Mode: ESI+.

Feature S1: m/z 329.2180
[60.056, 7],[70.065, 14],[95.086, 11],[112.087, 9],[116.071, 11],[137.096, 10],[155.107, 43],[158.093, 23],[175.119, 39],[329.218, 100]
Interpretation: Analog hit: a known compound | CCCC=CC(=O)NC(CCCNC(=N)N)C(=O)O | [M+H]+ | delta +58.0419 | +C3H6O. 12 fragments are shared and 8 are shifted. Formula C15H28N4O4, [M+H]+. The formula is firmer than the structure. Retention 2.5 min.
Peak formulas, by exact mass: 329.218: C15H29N4O4+ precursor; 175.119: C6H15N4O2+; 158.093: C6H12N3O2+; 155.107: C9H15O2+; 137.096: C9H13O+; 116.071: C5H10NO2+; 112.087: C5H10N3+; 70.065: C4H8N+

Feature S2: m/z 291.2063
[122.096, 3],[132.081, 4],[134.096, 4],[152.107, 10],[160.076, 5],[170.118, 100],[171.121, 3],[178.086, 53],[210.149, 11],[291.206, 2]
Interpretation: Tentative composition C17H27N2O2+. (p = 0.81). Retention 2.8 min.
Peak formulas, by exact mass: 291.206: C17H27N2O2+ precursor; 210.149: C12H20NO2+; 178.086: C10H12NO2+; 170.118: C9H16NO2+; 160.076: C10H10NO+; 152.107: C9H14NO+

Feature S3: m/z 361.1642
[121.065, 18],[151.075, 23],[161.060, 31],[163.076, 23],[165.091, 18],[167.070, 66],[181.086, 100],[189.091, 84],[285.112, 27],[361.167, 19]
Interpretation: Composition C20H25O6+; not identified further. (p = 1.00). Retention 2.7 min.
Peak formulas, by exact mass: 361.167: C20H25O6+ precursor; 285.112: C17H17O4+; 189.091: C12H13O2+; 181.086: C10H13O3+; 167.070: C9H11O3+; 165.091: C10H13O2+; 163.076: C10H11O2+; 161.060: C10H9O2+; 151.075: C9H11O2+; 121.065: C8H9O+

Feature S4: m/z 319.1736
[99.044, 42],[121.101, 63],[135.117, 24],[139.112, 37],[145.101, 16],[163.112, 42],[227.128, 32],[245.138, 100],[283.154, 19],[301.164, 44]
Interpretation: Ion C15H27O7+, likely [M+H]+ of C15H26O7; structure open. (p = 0.99). Retention 2.7 min.
Peak formulas, by exact mass: 301.164: C15H25O6+; 283.154: C15H23O5+; 245.138: C12H21O5+; 227.128: C12H19O4+; 163.112: C11H15O+; 145.101: C11H13+; 139.112: C9H15O+; 135.117: C10H15+; 99.044: C5H7O2+

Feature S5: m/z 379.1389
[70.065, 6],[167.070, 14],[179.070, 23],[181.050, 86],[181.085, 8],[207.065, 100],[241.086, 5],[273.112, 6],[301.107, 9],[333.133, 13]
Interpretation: Ion C19H23O8+, likely [M+H]+ of C19H22O8; structure open. (p = 0.95). Retention 2.5 min.
Possible structures for C19H22O8 [M+H]+ (probability): COc1cc(C(=O)C(CO)c2cc(OC)c(O)c(OC)c2)cc(OC)c1O: 18%; COc1cc(C(=O)C(CO)Oc2c(OC)cccc2OC)cc(OC)c1O: 7%; not listed: 75%
Peak formulas, by exact mass: 333.133: C18H21O6+; 301.107: C17H17O5+; 273.112: C16H17O4+; 241.086: C15H13O3+; 207.065: C11H11O4+; 181.050: C9H9O4+; 179.070: C10H11O3+; 167.070: C9H11O3+

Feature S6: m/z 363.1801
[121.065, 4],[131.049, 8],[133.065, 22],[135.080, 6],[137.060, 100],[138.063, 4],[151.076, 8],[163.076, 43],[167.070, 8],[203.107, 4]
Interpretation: [M+H]+ of C20H26O6. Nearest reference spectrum Secoisolariciresinol, COc1cc(CC(CO)C(CO)Cc2ccc(O)c(OC)c2)ccc1O; the fit is partial, so an isomer is as likely. Retention 2.6 min.
Peak formulas, by exact mass: 203.107: C13H15O2+; 163.076: C10H11O2+; 151.076: C9H11O2+; 137.060: C8H9O2+; 135.080: C9H11O+; 133.065: C9H9O+; 131.049: C9H7O+

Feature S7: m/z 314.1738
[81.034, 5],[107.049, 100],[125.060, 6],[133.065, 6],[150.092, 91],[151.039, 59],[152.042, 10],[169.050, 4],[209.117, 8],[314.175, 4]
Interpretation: Composition C19H24NO3+; not identified further. (p = 1.00). Retention 2.5 min.
Peak formulas, by exact mass: 314.175: C19H24NO3+ precursor; 209.117: C12H17O3+; 151.039: C8H7O3+; 150.092: C9H12NO+; 133.065: C9H9O+; 125.060: C7H9O2+; 107.049: C7H7O+; 81.034: C5H5O+

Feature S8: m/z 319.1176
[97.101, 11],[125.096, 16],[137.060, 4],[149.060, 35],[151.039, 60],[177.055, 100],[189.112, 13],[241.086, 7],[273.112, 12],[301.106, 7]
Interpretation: Ion C17H19O6+, likely [M+H]+ of C17H18O6; structure open. (p = 0.96). Retention 2.5 min.
Possible structures for C17H18O6 [M+H]+ (probability): COc1cc(C(=O)C(CO)c2ccc(O)c(OC)c2)ccc1O: 41%; Erone, COc1cc(C(=O)C(CO)Oc2ccccc2OC)ccc1O: 18%; COc1ccc(C(=O)C(O)Cc2ccc(O)c(OC)c2)c(O)c1: 7%; COc1ccc(O)c(C(=O)C(CO)c2ccc(OC)c(O)c2)c1: 4%; not listed: 30%
Peak formulas, by exact mass: 301.106: C17H17O5+; 273.112: C16H17O4+; 241.086: C15H13O3+; 177.055: C10H9O3+; 151.039: C8H7O3+; 149.060: C9H9O2+; 137.060: C8H9O2+; 97.101: C7H13+

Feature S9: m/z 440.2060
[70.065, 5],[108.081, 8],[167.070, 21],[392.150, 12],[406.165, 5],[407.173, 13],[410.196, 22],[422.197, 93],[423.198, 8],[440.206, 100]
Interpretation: Composition C25H30NO6+; not identified further. (p = 0.99). Retention 2.7 min.
Peak formulas, by exact mass: 440.206: C25H30NO6+ precursor; 422.197: C25H28NO5+; 410.196: C24H28NO5+; 407.173: C24H25NO5+•; 406.165: C24H24NO5+; 392.150: C23H22NO5+; 167.070: C9H11O3+; 108.081: C7H10N+; 70.065: C4H8N+

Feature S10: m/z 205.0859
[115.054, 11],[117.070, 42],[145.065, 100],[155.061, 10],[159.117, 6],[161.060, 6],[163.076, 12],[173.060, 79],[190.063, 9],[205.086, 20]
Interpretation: Composition C12H13O3+; not identified further. (p = 1.00). Retention 2.7 min.
Peak formulas, by exact mass: 205.086: C12H13O3+ precursor; 173.060: C11H9O2+; 163.076: C10H11O2+; 161.060: C10H9O2+; 145.065: C10H9O+; 117.070: C9H9+; 115.054: C9H7+

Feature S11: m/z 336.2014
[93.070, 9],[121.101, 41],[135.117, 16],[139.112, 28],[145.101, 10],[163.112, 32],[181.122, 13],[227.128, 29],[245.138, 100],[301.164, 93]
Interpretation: Ion C15H30NO7+, likely [M+NH4]+ of C15H26O7; structure open. (p = 0.99). Retention 2.7 min.
Peak formulas, by exact mass: 301.164: C15H25O6+; 245.138: C12H21O5+; 227.128: C12H19O4+; 181.122: C11H17O2+; 163.112: C11H15O+; 145.101: C11H13+; 139.112: C9H15O+; 135.117: C10H15+; 93.070: C7H9+

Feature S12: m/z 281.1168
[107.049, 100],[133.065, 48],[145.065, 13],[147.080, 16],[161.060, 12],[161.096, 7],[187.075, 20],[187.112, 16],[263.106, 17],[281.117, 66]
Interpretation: Composition C18H17O3+; not identified further. (p = 1.00). Retention 2.8 min.
Peak formulas, by exact mass: 281.117: C18H17O3+ precursor; 263.106: C18H15O2+; 187.075: C12H11O2+; 161.096: C11H13O+; 161.060: C10H9O2+; 147.080: C10H11O+; 145.065: C10H9O+; 133.065: C9H9O+; 107.049: C7H7O+

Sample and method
Species: Homo sapiens
Acquired on: Q Exactive
Sample: extract: ethanol-water (9:1); clinical group: healthy; material: feces; method: C18 positive ESI, Q Exactive
Study: Amerindians UrbanizationGradient
Tags: feces, urine, skin, urban
